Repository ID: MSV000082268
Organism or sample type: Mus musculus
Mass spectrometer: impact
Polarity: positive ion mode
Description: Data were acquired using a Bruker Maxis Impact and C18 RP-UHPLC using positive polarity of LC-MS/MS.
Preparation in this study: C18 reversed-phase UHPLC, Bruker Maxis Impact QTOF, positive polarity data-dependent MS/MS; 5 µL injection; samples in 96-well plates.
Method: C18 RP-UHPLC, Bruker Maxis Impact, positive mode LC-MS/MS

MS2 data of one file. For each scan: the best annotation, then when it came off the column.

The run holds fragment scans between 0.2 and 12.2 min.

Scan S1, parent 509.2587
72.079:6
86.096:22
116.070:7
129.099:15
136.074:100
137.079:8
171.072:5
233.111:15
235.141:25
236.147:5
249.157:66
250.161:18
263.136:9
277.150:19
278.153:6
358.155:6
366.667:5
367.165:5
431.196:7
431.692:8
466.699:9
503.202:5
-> C24H37N4O8+; most likely C24H36N4O8 as [M+H]+. No structure assigned. Likely class: Polypeptides. Confidence 0.97. tR 2.6 min.
Annotated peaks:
  m/z 367.165 C21H23N2O4+
  m/z 277.150 C10H21N4O5+
  m/z 233.111 C9H17N2O5+
  m/z 116.070 C5H10NO2+
  m/z 86.096 C5H12N+
  m/z 72.079 C4H10N+

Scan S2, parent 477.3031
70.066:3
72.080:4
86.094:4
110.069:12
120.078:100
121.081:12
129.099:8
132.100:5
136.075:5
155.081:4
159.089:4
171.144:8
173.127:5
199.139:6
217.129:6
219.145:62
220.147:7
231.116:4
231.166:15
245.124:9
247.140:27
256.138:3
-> The ion is C25H41N4O5+. Confidence 0.97. tR 3.8 min.
Annotated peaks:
  m/z 247.140 C9H19N4O4+
  m/z 245.124 C9H17N4O4+
  m/z 231.116 C18H15+
  m/z 219.145 C8H19N4O3+
  m/z 217.129 C8H17N4O3+
  m/z 173.127 C8H17N2O2+
  m/z 155.081 C7H11N2O2+
  m/z 72.080 C4H10N+

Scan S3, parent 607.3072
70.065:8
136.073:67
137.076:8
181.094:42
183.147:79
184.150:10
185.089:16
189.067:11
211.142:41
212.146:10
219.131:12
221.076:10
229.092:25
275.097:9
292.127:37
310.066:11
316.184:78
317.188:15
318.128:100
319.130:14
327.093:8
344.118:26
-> C28H43N6O9+; most likely C28H42N6O9 as [M+H]+. No structure assigned. Likely class: Polypeptides. Confidence 0.98. tR 2.6 min.
Possible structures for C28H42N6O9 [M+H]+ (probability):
  CC(C)CC(NC(=O)C1CCCN1C(=O)C(CCC(N)=O)NC(=O)C(N)Cc1ccc(O)cc1)C(=O)NC(CO)C(=O)O (in silico) 8%
  CCC(C)C(NC(=O)C1CCCN1C(=O)C(CCC(N)=O)NC(=O)C(N)Cc1ccc(O)cc1)C(=O)NC(CO)C(=O)O (in silico) 5%
  none of these 87%
Annotated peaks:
  m/z 344.118 C12H18N5O7+
  m/z 275.097 C9H15N4O6+
  m/z 211.142 C9H17N5O+•
  m/z 189.067 C10H9N2O2+
  m/z 70.065 C4H8N+

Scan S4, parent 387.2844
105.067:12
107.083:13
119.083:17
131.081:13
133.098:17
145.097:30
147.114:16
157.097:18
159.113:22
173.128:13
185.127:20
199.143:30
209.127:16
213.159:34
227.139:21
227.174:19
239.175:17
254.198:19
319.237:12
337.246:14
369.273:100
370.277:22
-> C20H39N2O5+ fits the precursor and fragments; [M+H]+ of C20H38N2O5. Structure not assigned. tR 6.0 min.
Annotated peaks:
  m/z 369.273 C20H37N2O4+ (H2O lost)
  m/z 337.246 C19H33N2O3+ (CH6O2 lost)
  m/z 319.237 C19H31N2O2+ (CH8O3 lost)
  m/z 239.175 C13H23N2O2+
  m/z 227.174 C12H23N2O2+
  m/z 227.139 C11H19N2O3+
  m/z 213.159 C11H21N2O2+
  m/z 209.127 C11H17N2O2+
  m/z 199.143 C10H19N2O2+
  m/z 185.127 C9H17N2O2+
  m/z 173.128 C8H17N2O2+
  m/z 159.113 C7H15N2O2+
  m/z 157.097 C7H13N2O2+
  m/z 145.097 C6H13N2O2+
  m/z 133.098 C5H13N2O2+
  m/z 131.081 C5H11N2O2+

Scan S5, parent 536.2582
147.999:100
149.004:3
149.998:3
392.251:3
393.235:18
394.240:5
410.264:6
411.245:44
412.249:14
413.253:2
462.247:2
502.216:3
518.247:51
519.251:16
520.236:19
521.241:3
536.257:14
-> Ion C28H32F2N7O2+; neutral C28H31F2N7O2, RDBE 16; structure open. tR 4.2 min.
Annotated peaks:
  m/z 536.257 C28H32F2N7O2+ (precursor)
  m/z 520.236 C28H30F2N6O2+•
  m/z 518.247 C28H30F2N7O+ (H2O lost)
